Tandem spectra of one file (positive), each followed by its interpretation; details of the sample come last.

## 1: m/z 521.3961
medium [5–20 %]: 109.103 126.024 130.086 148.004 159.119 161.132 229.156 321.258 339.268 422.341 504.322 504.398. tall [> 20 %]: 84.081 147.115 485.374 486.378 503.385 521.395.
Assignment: Likely formula C30H52N2O5 ([M+H]+, ion C30H53N2O5+). Retention 4.0 min.

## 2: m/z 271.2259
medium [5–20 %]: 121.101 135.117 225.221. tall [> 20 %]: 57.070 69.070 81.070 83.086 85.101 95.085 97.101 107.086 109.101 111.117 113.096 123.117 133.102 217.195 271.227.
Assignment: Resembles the [M+H-H2O]+ spectrum of 8-hydroxy-8-(3-octyloxiran-2-yl)octanoic acid (CCCCCCCCC1OC1C(O)CCCCCCC(=O)O, m/z 297.2424); the precursor differs by -C2H2. That gives C16H31O3+. The formula is firmer than the structure. Retention 5.3 min.

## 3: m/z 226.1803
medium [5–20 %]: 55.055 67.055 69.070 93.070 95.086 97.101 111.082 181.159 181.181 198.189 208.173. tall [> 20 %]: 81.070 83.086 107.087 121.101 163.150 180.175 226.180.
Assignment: Ion formula C13H24NO2+; adduct and structure open. Retention 3.8 min.
Structure candidates, most likely first: 13-amino-13-oxotridecanoic acid, NC(=O)CCCCCCCCCCCC(=O)O as [M+H-H2O]+ (in silico): 9%; azacyclotetradecane-2,14-dione, O=C1CCCCCCCCCCCC(=O)N1 as [M+H]+: 3%; 12-(methylamino)-12-oxododecanoic acid, CNC(=O)CCCCCCCCCCC(=O)O as [M+H-H2O]+: 3%; not listed: 85%

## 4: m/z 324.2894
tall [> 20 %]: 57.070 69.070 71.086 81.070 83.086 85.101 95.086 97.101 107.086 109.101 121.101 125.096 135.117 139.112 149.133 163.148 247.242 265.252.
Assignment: Ion formula C20H38NO2+; adduct and structure open. Retention 5.5 min.

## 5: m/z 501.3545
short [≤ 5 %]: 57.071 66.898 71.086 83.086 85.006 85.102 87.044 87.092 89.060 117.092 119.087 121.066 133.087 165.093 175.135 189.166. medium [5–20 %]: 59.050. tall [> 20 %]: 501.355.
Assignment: Likely formula C29H50O5 ([M+Na]+, ion C29H50NaO5+). Likely class: Prenol lipids. This ion alone may not settle the call. Retention 5.5 min.

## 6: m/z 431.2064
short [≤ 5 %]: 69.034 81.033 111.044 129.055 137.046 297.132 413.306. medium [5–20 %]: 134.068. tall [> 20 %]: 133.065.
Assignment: Likely formula C24H30O7 ([M+H]+, ion C24H31O7+). Likely class: Benzene and substituted derivatives. Retention 4.7 min.

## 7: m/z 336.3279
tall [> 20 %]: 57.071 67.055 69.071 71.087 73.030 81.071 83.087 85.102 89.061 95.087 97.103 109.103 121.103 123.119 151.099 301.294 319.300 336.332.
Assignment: Ion formula C22H42NO+; adduct and structure open. Retention 5.6 min.

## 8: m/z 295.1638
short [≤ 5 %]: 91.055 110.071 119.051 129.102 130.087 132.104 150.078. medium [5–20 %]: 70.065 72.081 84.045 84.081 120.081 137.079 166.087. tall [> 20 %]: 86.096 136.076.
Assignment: [M+H]+ of C15H22N2O4: H-Tyr-Ile-OH, CCC(C)C(NC(=O)C(N)Cc1ccc(O)cc1)C(=O)O, or an isomer much like it. Likely class: Carboxylic acids and derivatives. Retention 1.7 min.
Structure candidates for C15H22N2O4 [M+H]+, most likely first: H-Tyr-Ile-OH, CCC(C)C(NC(=O)C(N)Cc1ccc(O)cc1)C(=O)O: 16%; H-Tyr-Leu-OH, CC(C)CC(NC(=O)C(N)Cc1ccc(O)cc1)C(=O)O: 9%; not listed: 75%

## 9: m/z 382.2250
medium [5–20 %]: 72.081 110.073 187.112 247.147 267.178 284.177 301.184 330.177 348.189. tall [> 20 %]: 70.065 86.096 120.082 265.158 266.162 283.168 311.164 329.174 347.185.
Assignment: Ion formula C20H32NO6+; adduct and structure open. Retention 2.5 min.

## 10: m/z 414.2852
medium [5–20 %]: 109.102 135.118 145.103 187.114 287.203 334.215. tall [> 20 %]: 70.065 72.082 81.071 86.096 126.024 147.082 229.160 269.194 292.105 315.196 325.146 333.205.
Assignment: Ion formula C22H40NO6+; adduct and structure open. This ion alone may not settle the call. Retention 3.0 min.

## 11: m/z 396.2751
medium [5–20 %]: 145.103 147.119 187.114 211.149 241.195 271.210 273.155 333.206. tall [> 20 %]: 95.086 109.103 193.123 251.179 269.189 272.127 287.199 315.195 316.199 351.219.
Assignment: Ion formula C22H38NO5+; adduct and structure open. Retention 3.6 min.

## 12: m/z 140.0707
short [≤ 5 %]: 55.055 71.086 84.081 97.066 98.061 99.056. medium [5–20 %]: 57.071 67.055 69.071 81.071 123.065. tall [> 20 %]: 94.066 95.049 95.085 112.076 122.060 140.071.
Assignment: Ion formula C7H10NO2+; adduct and structure open. Retention 0.1 min.

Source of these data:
Species: Mus musculus
Instrument: Q-Exactive
Preparation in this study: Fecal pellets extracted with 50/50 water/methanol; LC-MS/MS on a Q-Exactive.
Cage: 2
Extract: 50/50 water/methanol
Latitude and longitude as deposited: 32.84 N, 117.26 W
Material: feces
Genotype: LDLR knockout
Dose: 8 weeks
Setting: In chamber
Treatment: intermittent hypoxia (IHH)
Medium: high-fat diet
Time: collection 8
Title: Mouse Fecal Metabolites
Keywords: Mouse, Fecal, Feces
